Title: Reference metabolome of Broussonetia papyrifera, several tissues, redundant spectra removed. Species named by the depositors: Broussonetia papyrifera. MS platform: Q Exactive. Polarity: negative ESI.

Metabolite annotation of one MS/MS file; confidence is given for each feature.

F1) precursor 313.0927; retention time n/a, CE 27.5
58.0059  3 / 59.0138  100 <C2H3O2-> / 71.0138  62 <C3H3O2-> / 72.9930  5 <C2HO3-> / 85.0295  12 <C4H5O2-> / 87.0087  3 / 89.0244  67 <C3H5O3-> / 95.0140  4 <C5H3O2-> / 101.0244  36 <C4H5O3-> / 107.0502  17 <C7H7O-> / 113.0245  26 <C5H5O3-> / 119.0350  30 <C4H7O4-> / 151.0400  8 <C8H7O3-> / 161.0456  7 <C6H9O5-> / 179.0557  4 <C6H11O6-> / 253.0924  11 / 313.0919  15 <precursor>
Call: Likely formula C14H18O8 ([M-H]-, ion C14H17O8-). Likely class: Organooxygen compounds. Estimated probability 1.00.
Structure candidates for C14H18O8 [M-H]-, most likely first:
- Mandelic acid O-Glucopyranoside, O=C(O)C(OC1OC(CO)C(O)C(O)C1O)c1ccccc1: 0.18
- O=C(O)c1ccccc1COC1OC(CO)C(O)C(O)C1O: 0.03
- other: 0.79

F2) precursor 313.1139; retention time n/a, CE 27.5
59.0138  58 <C2H3O2-> / 69.9617  6 / 71.0139  30 <C3H3O2-> / 73.0294  5 <C3H5O2-> / 83.0137  3 / 85.0294  6 <C4H5O2-> / 89.0244  25 <C3H5O3-> / 101.0244  28 <C4H5O3-> / 113.0243  12 <C5H5O3-> / 119.0350  8 <C4H7O4-> / 129.0041  4 / 151.0606  5 / 159.0150  4 / 161.0453  10 <C6H9O5-> / 171.0147  4 <C3H7O8-> / 179.0558  7 <C6H11O6-> / 183.0146  4 / 214.9876  3 / 252.9838  6 / 253.0928  100 <C9H17O8- (C2H4O2 lost)> / 313.1139  8 <precursor>
Call: Likely formula C9H18O8 ([M+CH3COO]-, ion C11H21O10-). Estimated probability 0.95.
Structure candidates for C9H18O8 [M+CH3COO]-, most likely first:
- OCC(O)COC1OC(CO)C(O)C(O)C1O: 0.27
- 2-(alpha-galactosyl)glycerol, OCC(CO)OC1OC(CO)C(O)C(O)C1O: 0.12
- 3-(2,3-dihydroxypropoxy)-6-(hydroxymethyl)oxane-2,4,5-triol, OCC(O)COC1C(O)OC(CO)C(O)C1O: 0.07
- 6-(2,3-dihydroxypropoxymethyl)oxane-2,3,4,5-tetrol, OCC(O)COCC1OC(O)C(O)C(O)C1O: 0.04
- CC(O)(CO)OC1OC(CO)C(O)C(O)C1O: 0.03
- other: 0.47

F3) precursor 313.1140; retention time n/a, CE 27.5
59.0138  65 <C2H3O2-> / 71.0138  38 <C3H3O2-> / 72.9931  6 <C2HO3-> / 73.0294  7 <C3H5O2-> / 75.0087  7 <C2H3O3-> / 83.0140  4 / 85.0295  6 <C4H5O2-> / 87.0087  7 <C3H3O3-> / 89.0244  34 <C3H5O3-> / 101.0244  31 <C4H5O3-> / 113.0244  11 <C5H5O3-> / 119.0351  9 <C4H7O4-> / 133.0507  62 <C5H9O4-> / 151.0613  4 <C5H11O5-> / 161.0452  13 <C6H9O5-> / 179.0559  6 <C6H11O6-> / 253.0927  100 <C9H17O8- (C2H4O2 lost)> / 254.0957  5 / 313.1147  10 <precursor>
Call: Likely formula C9H18O8 ([M+CH3COO]-, ion C11H21O10-). Estimated probability 0.95.
Structure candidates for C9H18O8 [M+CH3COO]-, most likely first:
- OCC(O)COC1OC(CO)C(O)C(O)C1O: 0.27
- 2-(alpha-galactosyl)glycerol, OCC(CO)OC1OC(CO)C(O)C(O)C1O: 0.12
- 3-(2,3-dihydroxypropoxy)-6-(hydroxymethyl)oxane-2,4,5-triol, OCC(O)COC1C(O)OC(CO)C(O)C1O: 0.07
- 6-(2,3-dihydroxypropoxymethyl)oxane-2,3,4,5-tetrol, OCC(O)COCC1OC(O)C(O)C(O)C1O: 0.04
- CC(O)(CO)OC1OC(CO)C(O)C(O)C1O: 0.03
- other: 0.47

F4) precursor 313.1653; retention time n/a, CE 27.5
59.0138  9 <C2H3O2-> / 61.9883  6 / 121.0295  8 <C7H5O2-> / 177.1284  25 <C12H17O-> / 195.1389  100 <C12H19O2-> / 196.1427  6 / 221.1181  12 <C13H17O3- (C3H8O3 lost)> / 239.1288  24 <C13H19O4- (C3H6O2 lost)> / 250.1143  4 / 253.0929  8 / 313.1659  44 <precursor>
Call: The ion is C16H25O6-. Estimated probability 1.00.

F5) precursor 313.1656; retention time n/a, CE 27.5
59.0138  9 <C2H3O2-> / 121.0297  6 <C7H5O2-> / 177.1283  25 <C12H17O-> / 195.1389  100 <C12H19O2-> / 196.1423  5 / 221.1181  11 <C13H17O3- (C3H8O3 lost)> / 239.1288  25 <C13H19O4- (C3H6O2 lost)> / 253.0928  6 / 313.1655  42 <precursor>
Call: The ion is C16H25O6-. Estimated probability 1.00.

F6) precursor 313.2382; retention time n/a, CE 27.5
58.0059  2 / 59.0137  3 / 99.0816  15 <C6H11O-> / 127.0766  2 <C7H11O2-> / 129.0921  20 <C7H13O2-> / 171.1031  1 / 172.1059  2 / 173.1076  1 / 183.1388  36 <C11H19O2-> / 184.1427  2 / 195.1383  3 / 253.0926  2 / 277.2177  3 <C18H29O2- (2 H2O lost)> / 295.2268  10 / 313.2378  100 <precursor>
Call: C18H34O4, seen as [M-H]-: FA 18:1;O2. The places of the oxygens and of any double bond are not determined. Compound class: fatty acid.

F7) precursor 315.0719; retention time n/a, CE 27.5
108.0217  100 <C6H4O2-•> / 109.0296  37 <C6H5O2-> / 152.0114  72 <C7H4O4-•> / 153.0193  32 <C7H5O4-> / 315.0719  93 <precursor>
Call: Likely formula C13H16O9 ([M-H]-, ion C13H15O9-). Likely class: Organooxygen compounds. Estimated probability 1.00.
Structure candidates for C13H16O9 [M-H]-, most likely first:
- gentisic acid 5-O-beta-glucoside, O=C(O)c1cc(OC2OC(CO)C(O)C(O)C2O)ccc1O: 0.15
- Protocatechuic acid 4-O-beta-glucoside, O=C(O)c1ccc(OC2OC(CO)C(O)C(O)C2O)c(O)c1: 0.04
- 2,3-dihydroxybenzoic acid 3-O-glucoside, O=C(O)c1cccc(OC2OC(CO)C(O)C(O)C2O)c1O: 0.03
- 2,5-dihydroxybenzoic acid 2-O-glucoside, O=C(O)c1cc(O)ccc1OC1OC(CO)C(O)C(O)C1O: 0.03
- other: 0.75

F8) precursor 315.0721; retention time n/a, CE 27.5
108.0217  100 <C6H4O2-•> / 109.0298  29 <C6H5O2-> / 152.0115  67 <C7H4O4-•> / 153.0195  27 <C7H5O4-> / 315.0721  83 <precursor>
Call: Likely formula C13H16O9 ([M-H]-, ion C13H15O9-). Likely class: Organooxygen compounds. Estimated probability 1.00.
Structure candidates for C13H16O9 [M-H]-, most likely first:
- gentisic acid 5-O-beta-glucoside, O=C(O)c1cc(OC2OC(CO)C(O)C(O)C2O)ccc1O: 0.15
- Protocatechuic acid 4-O-beta-glucoside, O=C(O)c1ccc(OC2OC(CO)C(O)C(O)C2O)c(O)c1: 0.04
- 2,3-dihydroxybenzoic acid 3-O-glucoside, O=C(O)c1cccc(OC2OC(CO)C(O)C(O)C2O)c1O: 0.03
- 2,5-dihydroxybenzoic acid 2-O-glucoside, O=C(O)c1cc(O)ccc1OC1OC(CO)C(O)C(O)C1O: 0.03
- other: 0.75

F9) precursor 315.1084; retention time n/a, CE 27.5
59.0138  100 <C2H3O2-> / 71.0138  11 <C3H3O2-> / 73.0294  4 <C3H5O2-> / 85.0295  5 <C4H5O2-> / 93.0345  17 <C6H5O-> / 101.0244  5 <C4H5O3-> / 113.0244  5 <C5H5O3-> / 161.0454  19 <C6H9O5->
Call: phenylglucoside, C12H16O6, [M+CH3COO]-, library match (level 2). SMILES OCC1OC(Oc2ccccc2)C(O)C(O)C1O Stereochemistry is not determined. Belongs to Organic oxygen compounds > Organooxygen compounds.

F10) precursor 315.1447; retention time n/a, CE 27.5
59.0137  4 <C2H3O2-> / 71.0502  3 / 87.0086  9 <C3H3O3-> / 161.0967  4 / 179.1076  14 <C11H15O2-> / 197.1182  100 <C11H17O3-> / 198.1216  6 / 241.1080  17 <C12H17O5- (C3H6O2 lost)> / 315.1447  46 <precursor>
Call: The ion is C15H23O7-. Estimated probability 1.00.

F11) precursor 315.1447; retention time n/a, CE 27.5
161.0970  3 / 179.1075  13 <C11H15O2-> / 197.1182  100 <C11H17O3-> / 198.1211  6 / 241.1081  18 <C12H17O5- (C3H6O2 lost)> / 315.1447  54 <precursor>
Call: The ion is C15H23O7-. Estimated probability 1.00.

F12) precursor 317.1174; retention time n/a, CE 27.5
58.0298  6 <C2H4NO-> / 59.0139  5 <C2H3O2-> / 74.0248  95 <C2H4NO2-> / 85.0294  8 <C4H5O2-> / 88.0405  4 / 99.0564  10 <C4H7N2O-> / 110.0613  12 <C6H8NO-> / 125.0721  7 <C6H9N2O-> / 139.0771  3 / 141.1035  11 <C7H13N2O-> / 143.0463  19 <C5H7N2O3-> / 173.0641  3 / 177.0340  5 <C5H9N2O3S-> / 185.0931  97 <C8H13N2O3-> / 186.0966  5 / 195.1503  8 <C11H19N2O-> / 198.0963  3 / 209.1189  4 / 210.1220  8 / 228.1323  5 / 239.1402  100 <C12H19N2O3- (CH2O2S lost)> / 240.1436  8 / 273.1269  7 / 317.1176  88 <precursor>
Call: Likely formula C13H22N2O5S ([M-H]-, ion C13H21N2O5S-). Likely class: Carboxylic acids and derivatives. Estimated probability 0.99.

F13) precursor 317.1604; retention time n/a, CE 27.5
59.0137  7 <C2H3O2-> / 71.0502  6 <C4H7O-> / 97.0295  6 <C5H5O2-> / 97.0658  4 / 99.0088  32 <C4H3O3-> / 125.0970  13 <C8H13O-> / 163.1128  20 <C11H15O-> / 181.1233  52 <C11H17O2-> / 199.1339  38 <C11H19O3-> / 207.1023  57 <C12H15O3-> / 209.1184  3 / 225.1131  100 <C12H17O4- (C3H8O3 lost)> / 226.1167  5 / 243.1235  98 / 244.1272  8 / 317.1602  98 <precursor>
Call: The ion is C15H25O7-. Estimated probability 1.00.

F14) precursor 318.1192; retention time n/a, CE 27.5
59.0139  9 <C2H3O2-> / 61.9883  100
Call: The ion is C13H20NO8-. Estimated probability 0.94.

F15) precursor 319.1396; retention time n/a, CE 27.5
59.0138  100 <C2H3O2-> / 61.9883  4 / 71.0138  24 <C3H3O2-> / 73.0294  22 <C3H5O2-> / 83.0138  5 <C4H3O2-> / 85.0293  4 <C4H5O2-> / 89.0244  7 <C3H5O3-> / 93.0345  9 <C6H5O-> / 101.0244  16 <C4H5O3-> / 113.0242  8 <C5H5O3-> / 145.0869  8 <C7H13O3-> / 173.0454  27 <C7H9O5-> / 319.1392  9 <precursor>
Call: The ion is C14H23O8-. Estimated probability 1.00.

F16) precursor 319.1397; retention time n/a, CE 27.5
59.0138  100 <C2H3O2-> / 71.0138  21 <C3H3O2-> / 73.0295  21 <C3H5O2-> / 83.0137  6 <C4H3O2-> / 85.0294  4 / 89.0246  5 <C3H5O3-> / 93.0346  7 <C6H5O-> / 101.0244  19 <C4H5O3-> / 113.0245  8 <C5H5O3-> / 145.0869  9 <C7H13O3-> / 173.0453  29 <C7H9O5-> / 319.1403  9 <precursor>
Call: The ion is C14H23O8-. Estimated probability 1.00.

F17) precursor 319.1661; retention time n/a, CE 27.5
58.0297  6 <C2H4NO-> / 59.0137  13 <C2H3O2-> / 72.0090  5 <C2H2NO2-> / 82.0661  2 / 91.0553  10 <C7H7-> / 118.0661  3 <C8H8N-> / 129.1033  63 <C6H13N2O-> / 147.0452  23 <C9H7O2-> / 153.1031  3 <C8H13N2O-> / 154.0871  12 <C8H12NO2-> / 164.0715  58 <C9H10NO2-> / 165.0746  2 / 171.1138  48 <C8H15N2O2-> / 233.1655  30 / 234.1680  2 / 275.1758  5 / 319.1658  100 <precursor>
Call: The ion is C17H23N2O4-. Likely class: Carboxylic acids and derivatives. Estimated probability 1.00.

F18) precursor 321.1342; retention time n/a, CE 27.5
59.0138  100 <C2H3O2-> / 71.0137  7 <C3H3O2-> / 89.0246  4 <C3H5O3-> / 101.0245  4 / 113.0972  7 <C7H13O-> / 133.0660  7 <C9H9O-> / 139.0764  15 <C8H11O2-> / 159.1026  20 <C8H15O3-> / 181.0867  5 <C10H13O3-> / 210.0901  5
Call: Likely formula C17H22O6 ([M-H]-, ion C17H21O6-). Likely class: Prenol lipids. Estimated probability 0.97.

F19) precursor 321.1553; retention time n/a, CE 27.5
59.0138  100 <C2H3O2-> / 71.0138  5 <C3H3O2-> / 85.0297  3 / 101.0245  4 <C4H5O3-> / 279.1447  6
Call: Likely formula C14H26O8 ([M-H]-, ion C14H25O8-). Estimated probability 0.71.

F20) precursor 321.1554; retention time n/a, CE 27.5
59.0138  81 <C2H3O2-> / 71.0138  43 <C3H3O2-> / 72.9930  4 <C2HO3-> / 85.0296  7 <C4H5O2-> / 89.0245  42 <C3H5O3-> / 101.0244  30 <C4H5O3-> / 113.0245  19 <C5H5O3-> / 119.0351  19 <C4H7O4-> / 141.0920  11 <C8H13O2-> / 159.1023  5 <C8H15O3-> / 321.1555  100 <precursor>
Call: Likely formula C14H26O8 ([M-H]-, ion C14H25O8-). Estimated probability 0.99.

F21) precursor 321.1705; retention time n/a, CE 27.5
57.0345  10 <C3H5O-> / 59.0137  12 <C2H3O2-> / 71.0502  13 <C4H7O-> / 81.0344  11 <C5H5O-> / 93.0344  17 <C6H5O-> / 95.0502  74 <C6H7O-> / 97.0661  13 <C6H9O-> / 107.0502  12 <C7H7O-> / 109.0659  26 <C7H9O-> / 111.0450  9 <C6H7O2-> / 121.0296  11 <C7H5O2-> / 121.0659  8 <C8H9O-> / 123.0450  5 <C7H7O2-> / 123.0813  12 <C8H11O-> / 125.0972  63 <C8H13O-> / 135.0448  9 <C8H7O2-> / 149.0603  11 / 151.0764  100 <C9H11O2-> / 167.0709  7 / 171.1028  17 <C9H15O3-> / 185.1182  22 <C10H17O3-> / 205.1227  6 / 221.1180  6 <C13H17O3-> / 223.1336  7 / 263.1283  5 / 265.1444  31 <C15H21O4- (C3H4O lost)> / 303.1602  19 <C18H23O4- (H2O lost)> / 321.1708  36 <precursor>
Call: Likely formula C18H26O5 ([M-H]-, ion C18H25O5-). Estimated probability 0.99.

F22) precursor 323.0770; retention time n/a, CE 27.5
59.0137  13 <C2H3O2-> / 71.0137  13 <C3H3O2-> / 93.0345  34 <C6H5O-> / 99.0087  33 <C4H3O3-> / 117.0344  17 <C8H5O-> / 119.0501  23 <C8H7O-> / 131.0504  15 <C9H7O-> / 143.0497  12 / 145.0659  26 <C10H9O-> / 147.0451  100 <C9H7O2-> / 149.0605  14 <C9H9O2-> / 157.0658  13 <C11H9O-> / 160.0526  12 <C10H8O2-•> / 161.0605  19 <C10H9O2-> / 169.0657  22 <C12H9O-> / 173.0606  23 <C11H9O2-> / 175.0399  24 <C10H7O3-> / 177.0551  16 / 187.0764  60 <C12H11O2-> / 189.0555  56 <C11H9O3-> / 191.0712  21 <C11H11O3-> / 201.0554  31 <C12H9O3-> / 203.0349  13 <C11H7O4-> / 205.0504  26 <C11H9O4-> / 219.0661  48 <C12H11O4-> / 221.0454  43 <C11H9O5-> / 263.0556  63 / 323.0773  27 <precursor>
Call: The ion is C15H15O8-. Estimated probability 1.00.
